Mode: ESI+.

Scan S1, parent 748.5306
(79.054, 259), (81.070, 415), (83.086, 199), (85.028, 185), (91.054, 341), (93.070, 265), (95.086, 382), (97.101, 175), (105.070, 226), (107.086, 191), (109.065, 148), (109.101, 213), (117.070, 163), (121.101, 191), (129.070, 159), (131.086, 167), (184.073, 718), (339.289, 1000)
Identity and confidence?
The ion is best explained as C43H75NO7P+. Retention time: 580 s.
Assigned peaks: 79.054 = C6H7+; 81.070 = C6H9+; 83.086 = C6H11+; 85.028 = C4H5O2+; 91.054 = C7H7+; 93.070 = C7H9+; 95.086 = C7H11+; 97.101 = C7H13+; 105.070 = C8H9+; 107.086 = C8H11+; 109.065 = C7H9O+; 109.101 = C8H13+; 117.070 = C9H9+; 121.101 = C9H13+; 129.070 = C10H9+; 131.086 = C10H11+; 339.289 = C21H39O3+

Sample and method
Organism: Tunicata
Acquired on: 6545 Q-TOF LC/MS
Preparation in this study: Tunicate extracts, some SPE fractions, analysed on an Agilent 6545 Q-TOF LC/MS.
Method: Agilent 6545 Q-TOF LC/MS
Material: tunicate
Study: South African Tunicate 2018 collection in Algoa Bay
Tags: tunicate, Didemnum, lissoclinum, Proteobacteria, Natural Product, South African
